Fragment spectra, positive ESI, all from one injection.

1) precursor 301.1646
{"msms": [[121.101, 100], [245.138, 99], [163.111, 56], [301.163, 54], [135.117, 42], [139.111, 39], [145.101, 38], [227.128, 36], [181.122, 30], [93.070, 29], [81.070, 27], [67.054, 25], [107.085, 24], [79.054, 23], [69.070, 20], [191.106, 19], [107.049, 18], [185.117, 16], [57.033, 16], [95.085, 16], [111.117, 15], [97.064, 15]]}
The ion is C15H25O6+. Estimated probability 0.99. It comes off at 4.2 min.
Peaks: 57.033 C3H5O+ | 67.054 C5H7+ | 69.070 C5H9+ | 79.054 C6H7+ | 81.070 C6H9+ | 93.070 C7H9+ | 95.085 C7H11+ | 97.064 C6H9O+ | 107.049 C7H7O+ | 107.085 C8H11+ | 111.117 C8H15+ | 121.101 C9H13+ | 135.117 C10H15+ | 139.111 C9H15O+ | 145.101 C11H13+ | 163.111 C11H15O+ | 181.122 C11H17O2+ | 185.117 C10H17O3+ | 191.106 C12H15O2+ | 227.128 C12H19O4+ loss of C3H6O2 | 245.138 C12H21O5+ loss of C3H4O | 301.163 precursor

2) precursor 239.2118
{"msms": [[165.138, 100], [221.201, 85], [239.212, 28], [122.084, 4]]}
Ion C14H27N2O+, likely [M+H]+ of C14H26N2O; structure open. Estimated probability 0.86. It comes off at 4.3 min.
Peaks: 165.138 C10H17N2+ loss of C4H10O | 221.201 C14H25N2+ loss of H2O | 239.212 precursor

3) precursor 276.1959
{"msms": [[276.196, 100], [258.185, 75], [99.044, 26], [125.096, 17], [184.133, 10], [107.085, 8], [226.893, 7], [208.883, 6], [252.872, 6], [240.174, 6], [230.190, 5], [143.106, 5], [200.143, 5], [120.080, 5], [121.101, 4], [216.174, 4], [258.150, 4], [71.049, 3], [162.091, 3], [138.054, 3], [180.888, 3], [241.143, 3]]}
Ion C17H26NO2+, likely [M+H]+ of C17H25NO2; structure open. Estimated probability 0.82. It comes off at 4.3 min.
Peaks: 71.049 C4H7O+ | 99.044 C5H7O2+ | 107.085 C8H11+ | 120.080 C8H10N+ | 121.101 C9H13+ | 125.096 C8H13O+ | 143.106 C8H15O2+ | 184.133 C10H18NO2+ loss of C7H8 | 200.143 C14H18N+ loss of C3H8O2 | 216.174 C15H22N+ loss of C2H4O2 | 230.190 C16H24N+ loss of CH2O2 | 240.174 C17H22N+ loss of 2 H2O | 258.185 C17H24NO+ loss of H2O | 276.196 precursor

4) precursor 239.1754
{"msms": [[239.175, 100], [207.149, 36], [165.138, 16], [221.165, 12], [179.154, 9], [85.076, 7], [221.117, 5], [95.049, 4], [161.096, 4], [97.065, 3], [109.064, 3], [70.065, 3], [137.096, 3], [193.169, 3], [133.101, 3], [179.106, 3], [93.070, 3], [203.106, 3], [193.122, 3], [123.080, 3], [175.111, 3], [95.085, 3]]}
The ion is C13H23N2O2+. Estimated probability 0.93. It comes off at 4.2 min.
Peaks: 70.065 C4H8N+ | 85.076 C4H9N2+ | 93.070 C7H9+ | 95.049 C6H7O+ | 95.085 C7H11+ | 97.065 C6H9O+ | 109.064 C7H9O+ | 123.080 C8H11O+ | 133.101 C10H13+ | 137.096 C9H13O+ | 161.096 C11H13O+ loss of C2H10N2O | 165.138 C10H17N2+ loss of C3H6O2 | 175.111 C12H15O+ loss of CH8N2O | 179.106 C11H15O2+ loss of C2H8N2 | 179.154 C11H19N2+ loss of C2H4O2 | 193.122 C12H17O2+ loss of CH6N2 | 193.169 C12H21N2+ loss of CH2O2 | 207.149 C12H19N2O+ loss of CH4O | 221.165 C13H21N2O+ loss of H2O | 239.175 precursor

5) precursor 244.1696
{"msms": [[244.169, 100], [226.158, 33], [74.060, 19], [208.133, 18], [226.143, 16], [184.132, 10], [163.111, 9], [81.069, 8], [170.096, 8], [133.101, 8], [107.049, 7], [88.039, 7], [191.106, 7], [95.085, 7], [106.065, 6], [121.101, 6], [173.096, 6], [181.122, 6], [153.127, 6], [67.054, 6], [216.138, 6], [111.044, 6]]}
The ion is C16H22NO+. Estimated probability 0.97. It comes off at 4.3 min.
Candidates for C16H21NO [M+H]+, with the chance of each: 3-(4-aminophenyl)adamantan-1-ol, Nc1ccc(C23CC4CC(CC(O)(C4)C2)C3)cc1: 10% | 4-(1,2,3,4,5,6,7,8-octahydroisoquinolin-1-ylmethyl)phenol, Oc1ccc(CC2NCCC3=C2CCCC3)cc1: 5% | none of these: 85%
Peaks: 67.054 C5H7+ | 74.060 C3H8NO+ | 81.069 C6H9+ | 95.085 C7H11+ | 106.065 C7H8N+ | 107.049 C7H7O+ | 121.101 C9H13+ | 133.101 C10H13+ | 153.127 C10H17O+ loss of C6H5N | 163.111 C11H15O+ loss of C5H7N | 170.096 C12H12N+ loss of C4H10O | 173.096 C12H13O+ loss of C4H9N | 216.138 C14H18NO+ loss of C2H4 | 226.158 C16H20N+ loss of H2O | 244.169 precursor

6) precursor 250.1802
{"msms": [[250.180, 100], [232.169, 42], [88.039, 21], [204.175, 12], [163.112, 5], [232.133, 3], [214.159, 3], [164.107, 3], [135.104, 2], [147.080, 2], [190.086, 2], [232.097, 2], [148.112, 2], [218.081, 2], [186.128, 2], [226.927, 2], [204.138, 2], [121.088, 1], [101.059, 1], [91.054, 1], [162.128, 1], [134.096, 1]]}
Ion C15H24NO2+, likely [M+H]+ of C15H23NO2; structure open. Estimated probability 0.86. It comes off at 4.3 min.
Peaks: 88.039 C3H6NO2+ | 147.080 C10H11O+ | 148.112 C10H14N+ | 163.112 C11H15O+ loss of C4H9NO | 164.107 C10H14NO+ loss of C5H10O | 204.175 C14H22N+ loss of CH2O2 | 214.159 C15H20N+ loss of 2 H2O | 232.169 C15H22NO+ loss of H2O | 250.180 precursor

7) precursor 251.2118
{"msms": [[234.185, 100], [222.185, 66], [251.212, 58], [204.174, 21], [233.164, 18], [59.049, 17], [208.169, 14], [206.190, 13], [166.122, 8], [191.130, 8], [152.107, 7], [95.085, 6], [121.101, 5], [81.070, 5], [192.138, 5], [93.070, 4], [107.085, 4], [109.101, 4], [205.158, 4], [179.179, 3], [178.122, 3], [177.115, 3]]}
The ion is C15H27N2O+. Estimated probability 0.95. It comes off at 4.3 min.
Peaks: 59.049 C3H7O+ | 81.070 C6H9+ | 93.070 C7H9+ | 95.085 C7H11+ | 107.085 C8H11+ | 121.101 C9H13+ | 152.107 C9H14NO+ loss of C6H13N | 166.122 C10H16NO+ loss of C5H11N | 192.138 C12H18NO+ loss of C3H9N | 204.174 C14H22N+ loss of CH5NO | 206.190 C14H24N+ loss of CH3NO | 208.169 C13H22NO+ loss of C2H5N | 222.185 C14H24NO+ loss of CH3N | 234.185 C15H24NO+ loss of NH3 | 251.212 precursor

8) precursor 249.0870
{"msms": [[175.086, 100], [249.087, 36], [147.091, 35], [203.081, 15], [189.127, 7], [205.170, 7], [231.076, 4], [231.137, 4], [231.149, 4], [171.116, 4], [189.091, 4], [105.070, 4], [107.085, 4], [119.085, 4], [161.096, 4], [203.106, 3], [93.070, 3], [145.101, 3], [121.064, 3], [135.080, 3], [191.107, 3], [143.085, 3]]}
Ion C12H13N2O4+, likely [M+H]+ of C12H12N2O4; structure open. Estimated probability 0.95. It comes off at 4.3 min.
Peaks: 147.091 C9H11N2+ | 175.086 C10H11N2O+ loss of C2H2O3 | 203.081 C11H11N2O2+ loss of CH2O2 | 231.076 C12H11N2O3+ loss of H2O | 249.087 precursor

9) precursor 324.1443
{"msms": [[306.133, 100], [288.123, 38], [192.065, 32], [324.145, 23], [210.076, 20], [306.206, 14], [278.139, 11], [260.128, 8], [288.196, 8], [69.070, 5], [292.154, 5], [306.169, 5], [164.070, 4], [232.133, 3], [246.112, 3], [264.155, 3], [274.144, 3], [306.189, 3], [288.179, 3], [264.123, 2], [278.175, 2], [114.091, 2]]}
The ion is C16H22NO6+. Estimated probability 1.00. It comes off at 4.2 min.
Peaks: 69.070 C5H9+ | 192.065 C10H10NO3+ | 210.076 C10H12NO4+ | 260.128 C15H18NO3+ loss of CH2O2 + H2O | 278.139 C15H20NO4+ loss of CH2O2 | 288.123 C16H18NO4+ loss of 2 H2O | 306.133 C16H20NO5+ loss of H2O | 324.145 precursor

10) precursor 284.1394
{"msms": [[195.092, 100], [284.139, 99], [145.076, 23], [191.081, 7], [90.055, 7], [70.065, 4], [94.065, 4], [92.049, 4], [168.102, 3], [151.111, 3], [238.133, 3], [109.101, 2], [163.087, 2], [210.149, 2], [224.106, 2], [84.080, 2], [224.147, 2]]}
Ion C16H18N3O2+, likely [M+H]+ of C16H17N3O2; structure open. Likely class: Carboxylic acids and derivatives. Estimated probability 0.95. It comes off at 4.3 min.
Candidates for C16H17N3O2 [M+H]+, with the chance of each: CC(N=C(Nc1ccccc1)Nc1ccccc1)C(=O)O (in silico): 20% | none of these: 80%
Peaks: 70.065 C4H8N+ | 90.055 C3H8NO2+ | 145.076 C9H9N2+ | 191.081 C10H11N2O2+ loss of C6H7N | 195.092 C13H11N2+ loss of C3H7NO2 | 284.139 precursor

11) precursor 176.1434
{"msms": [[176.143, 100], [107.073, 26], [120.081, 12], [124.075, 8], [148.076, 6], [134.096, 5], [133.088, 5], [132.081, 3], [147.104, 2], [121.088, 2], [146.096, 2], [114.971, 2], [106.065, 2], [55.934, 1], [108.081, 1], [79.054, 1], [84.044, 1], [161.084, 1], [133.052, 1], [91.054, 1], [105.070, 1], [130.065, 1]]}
The ion is C12H18N+. Estimated probability 0.98. It comes off at 4.2 min.
Peaks: 79.054 C6H7+ loss of C6H11N | 106.065 C7H8N+ loss of C5H10 | 107.073 C7H9N+• | 108.081 C7H10N+ loss of C5H8 | 120.081 C8H10N+ loss of C4H8 | 132.081 C9H10N+ loss of C3H8 | 134.096 C9H12N+ loss of C3H6 | 146.096 C10H12N+ loss of C2H6 | 176.143 precursor

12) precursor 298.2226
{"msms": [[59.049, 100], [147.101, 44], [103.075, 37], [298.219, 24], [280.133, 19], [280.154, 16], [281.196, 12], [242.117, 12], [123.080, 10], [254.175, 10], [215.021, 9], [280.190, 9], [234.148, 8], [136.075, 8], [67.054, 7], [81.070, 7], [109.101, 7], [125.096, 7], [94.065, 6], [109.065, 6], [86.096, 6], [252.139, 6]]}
Ion C13H32NO6+, likely [M+NH4]+ of C13H28O6; structure open. Likely class: Organooxygen compounds. Estimated probability 0.97. It comes off at 4.3 min.
Peaks: 59.049 C3H7O+ | 67.054 C5H7+ | 81.070 C6H9+ | 103.075 C5H11O2+ | 109.065 C7H9O+ | 109.101 C8H13+ | 123.080 C8H11O+ | 125.096 C8H13O+ | 147.101 C7H15O3+ | 281.196 C13H29O6+ loss of NH3 | 298.219 precursor

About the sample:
MS platform: Orbitrap Fusion Lumos
This injection: material: algal extract; method: positive mode, MS2, Orbitrap Fusion Lumos
Project: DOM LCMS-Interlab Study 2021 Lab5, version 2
